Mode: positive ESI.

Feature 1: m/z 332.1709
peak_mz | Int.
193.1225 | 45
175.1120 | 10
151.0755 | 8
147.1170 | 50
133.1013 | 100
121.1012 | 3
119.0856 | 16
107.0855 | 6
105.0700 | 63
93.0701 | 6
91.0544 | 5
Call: Precursor ion composition C15H26NO7+; no structure assigned. It comes off at 177 s.
Peak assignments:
  91.0544: C7H7+
  93.0701: C7H9+
  105.0700: C8H9+
  107.0855: C8H11+
  119.0856: C9H11+
  133.1013: C10H13+
  147.1170: C11H15+
  151.0755: C9H11O2+
  175.1120: C12H15O+
  193.1225: C12H17O2+

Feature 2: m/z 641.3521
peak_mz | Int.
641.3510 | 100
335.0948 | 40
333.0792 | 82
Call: Likely formula C31H54O12 ([M+Na]+, ion C31H54NaO12+). Likely class: Prenol lipids. (p = 0.97). It comes off at 217 s.
Peak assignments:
  333.0792: C11H18NaO10+
  335.0948: C11H20NaO10+
  641.3510: precursor

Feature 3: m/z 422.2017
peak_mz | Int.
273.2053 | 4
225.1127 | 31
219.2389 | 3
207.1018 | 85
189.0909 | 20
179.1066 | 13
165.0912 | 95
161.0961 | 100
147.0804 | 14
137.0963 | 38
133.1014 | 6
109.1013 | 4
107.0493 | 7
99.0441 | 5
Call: Likely formula C18H28O10 ([M+NH4]+, ion C18H32NO10+). (p = 0.98). It comes off at 134 s.
Peak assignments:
  99.0441: C5H7O2+
  107.0493: C7H7O+
  133.1014: C10H13+
  137.0963: C9H13O+
  147.0804: C10H11O+
  161.0961: C11H13O+
  165.0912: C10H13O2+
  179.1066: C11H15O2+
  189.0909: C12H13O2+
  207.1018: C12H15O3+
  225.1127: C12H17O4+
Chance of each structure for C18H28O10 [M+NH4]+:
  6% CC(=CC=CCC(C)C(O)CC(=O)O)C(=O)OC1OC(CO)C(O)C(O)C1O
  4% CC(=CC=CCC(C)C(CC(=O)O)OC1OC(CO)C(O)C(O)C1O)C(=O)O
  90% something else

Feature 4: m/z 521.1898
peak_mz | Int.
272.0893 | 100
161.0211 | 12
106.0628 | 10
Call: The ion is C26H30N2NaO8+. (p = 0.97). It comes off at 153 s.
Peak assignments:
  106.0628: C5H9NNa+
  161.0211: C7H6NaO3+
  272.0893: C13H15NNaO4+

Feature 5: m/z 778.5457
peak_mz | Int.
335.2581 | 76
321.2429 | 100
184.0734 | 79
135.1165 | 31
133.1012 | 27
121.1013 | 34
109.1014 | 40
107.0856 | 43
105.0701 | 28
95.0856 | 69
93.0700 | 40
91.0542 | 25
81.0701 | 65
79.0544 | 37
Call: Level 4: C44H76NO10+. It comes off at 361 s.
Peak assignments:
  79.0544: C6H7+
  81.0701: C6H9+
  91.0542: C7H7+
  93.0700: C7H9+
  95.0856: C7H11+
  105.0701: C8H9+
  107.0856: C8H11+
  109.1014: C8H13+
  121.1013: C9H13+
  133.1012: C10H13+
  135.1165: C10H15+
  184.0734: C9H12O4+•
  321.2429: C20H33O3+
  335.2581: C21H35O3+

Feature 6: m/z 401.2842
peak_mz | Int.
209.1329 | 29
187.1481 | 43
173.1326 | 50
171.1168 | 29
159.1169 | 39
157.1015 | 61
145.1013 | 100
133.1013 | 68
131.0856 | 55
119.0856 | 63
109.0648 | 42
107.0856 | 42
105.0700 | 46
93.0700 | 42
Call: Precursor ion composition C29H37O+; no structure assigned. It comes off at 333 s.
Peak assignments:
  93.0700: C7H9+
  105.0700: C8H9+
  107.0856: C8H11+
  109.0648: C7H9O+
  119.0856: C9H11+
  131.0856: C10H11+
  133.1013: C10H13+
  145.1013: C11H13+
  157.1015: C12H13+
  159.1169: C12H15+
  171.1168: C13H15+
  173.1326: C13H17+
  187.1481: C14H19+
  209.1329: C16H17+

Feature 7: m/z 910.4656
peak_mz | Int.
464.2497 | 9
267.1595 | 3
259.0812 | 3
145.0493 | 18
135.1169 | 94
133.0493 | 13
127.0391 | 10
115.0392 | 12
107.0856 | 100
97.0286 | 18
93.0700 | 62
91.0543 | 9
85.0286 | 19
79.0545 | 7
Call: [2M+NH4]+ of C21H34O10: CC1(C)C2CC=C(COC3OC(COC4OCC(O)(CO)C4O)C(O)C(O)C3O)C1C2, or an isomer much like it. Likely class: Prenol lipids. Another ion of the same compound would help confirm this. (p = 0.91). It comes off at 184 s.
Peak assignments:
  79.0545: C6H7+
  85.0286: C4H5O2+
  91.0543: C7H7+
  93.0700: C7H9+
  97.0286: C5H5O2+
  107.0856: C8H11+
  115.0392: C5H7O3+
  127.0391: C6H7O3+
  133.0493: C5H9O4+
  135.1169: C10H15+
  145.0493: C6H9O4+
  464.2497: C21H38NO10+

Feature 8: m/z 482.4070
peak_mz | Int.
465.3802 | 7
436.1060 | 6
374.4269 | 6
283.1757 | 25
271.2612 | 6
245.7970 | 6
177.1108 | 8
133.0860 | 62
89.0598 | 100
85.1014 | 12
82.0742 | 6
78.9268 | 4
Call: Likely formula C25H52O7 ([M+NH4]+, ion C25H56NO7+). Likely class: Organooxygen compounds. (p = 0.96). It comes off at 336 s.
Peak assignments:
  85.1014: C6H13+
  283.1757: C12H27O7+
  465.3802: C25H53O7+
Chance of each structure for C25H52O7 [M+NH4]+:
  30% CCCCCCCCCCCCCOCCOCCOCCOCCOCCOCCO
  9% CC(C)CCCCCCCCCCOCCOCCOCCOCCOCCOCCO
  61% something else

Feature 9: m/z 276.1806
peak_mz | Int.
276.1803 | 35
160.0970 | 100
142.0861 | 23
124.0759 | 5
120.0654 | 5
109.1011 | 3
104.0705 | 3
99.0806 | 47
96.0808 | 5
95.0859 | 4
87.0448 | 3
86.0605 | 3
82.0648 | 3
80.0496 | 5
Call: The ion is C13H26NO5+. (p = 0.99). It comes off at 143 s.
Peak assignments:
  80.0496: C5H6N+
  95.0859: C7H11+
  96.0808: C6H10N+
  99.0806: C6H11O+
  120.0654: C4H10NO3+
  124.0759: C7H10NO+
  142.0861: C7H12NO2+
  160.0970: C7H14NO3+
  276.1803: precursor

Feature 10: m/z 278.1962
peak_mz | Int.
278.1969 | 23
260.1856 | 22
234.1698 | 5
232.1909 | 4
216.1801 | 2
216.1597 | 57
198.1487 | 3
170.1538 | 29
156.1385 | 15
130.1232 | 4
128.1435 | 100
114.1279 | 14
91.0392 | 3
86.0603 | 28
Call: Likely formula C13H27NO5 ([M+H]+, ion C13H28NO5+). (p = 0.84). It comes off at 146 s.
Peak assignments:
  86.0603: C4H8NO+
  114.1279: C7H16N+
  128.1435: C8H18N+
  130.1232: C7H16NO+
  156.1385: C9H18NO+
  170.1538: C10H20NO+
  216.1597: C11H22NO3+
  234.1698: C11H24NO4+
  260.1856: C13H26NO4+
  278.1969: precursor

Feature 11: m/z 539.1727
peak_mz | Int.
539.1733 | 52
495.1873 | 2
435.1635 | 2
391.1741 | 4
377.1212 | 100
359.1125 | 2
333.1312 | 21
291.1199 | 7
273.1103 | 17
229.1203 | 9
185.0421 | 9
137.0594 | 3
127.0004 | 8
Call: Likely formula C23H32O13 ([M+Na]+, ion C23H32NaO13+). (p = 0.99). It comes off at 171 s.
Peak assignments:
  127.0004: C3H4NaO4+
  185.0421: C6H10NaO5+
  229.1203: C13H18NaO2+
  273.1103: C14H18NaO4+
  291.1199: C14H20NaO5+
  333.1312: C16H22NaO6+
  377.1212: C17H22NaO8+
  539.1733: precursor

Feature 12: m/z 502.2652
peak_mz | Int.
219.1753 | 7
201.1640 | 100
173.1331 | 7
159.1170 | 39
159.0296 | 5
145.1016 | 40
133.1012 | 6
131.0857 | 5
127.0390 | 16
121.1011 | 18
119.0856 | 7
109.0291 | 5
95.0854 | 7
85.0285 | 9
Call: Likely formula C24H36O10 ([M+NH4]+, ion C24H40NO10+). Likely class: Prenol lipids. (p = 0.94). It comes off at 193 s.
Peak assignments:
  85.0285: C4H5O2+
  95.0854: C7H11+
  109.0291: C6H5O2+
  119.0856: C9H11+
  121.1011: C9H13+
  127.0390: C6H7O3+
  131.0857: C10H11+
  133.1012: C10H13+
  145.1016: C11H13+
  159.0296: C6H7O5+
  159.1170: C12H15+
  173.1331: C13H17+
  201.1640: C15H21+
  219.1753: C15H23O+

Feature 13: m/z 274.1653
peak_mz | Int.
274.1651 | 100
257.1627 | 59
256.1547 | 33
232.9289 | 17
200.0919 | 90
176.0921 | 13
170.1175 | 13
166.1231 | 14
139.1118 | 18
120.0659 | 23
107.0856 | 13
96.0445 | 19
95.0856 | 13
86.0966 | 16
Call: Likely formula C13H23NO5 ([M+H]+, ion C13H24NO5+). (p = 0.82). It comes off at 163 s.
Peak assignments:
  86.0966: C5H12N+
  95.0856: C7H11+
  96.0445: C5H6NO+
  107.0856: C8H11+
  120.0659: C4H10NO3+
  139.1118: C9H15O+
  166.1231: C10H16NO+
  170.1175: C9H16NO2+
  176.0921: C7H14NO4+
  200.0919: C9H14NO4+
  256.1547: C13H22NO4+
  274.1651: precursor

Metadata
Species: Cucumis melo
Instrument: Q Exactive
Sample metadata: material: stem 2; treatment: Bacillus FZB42
Project: bacterized plants
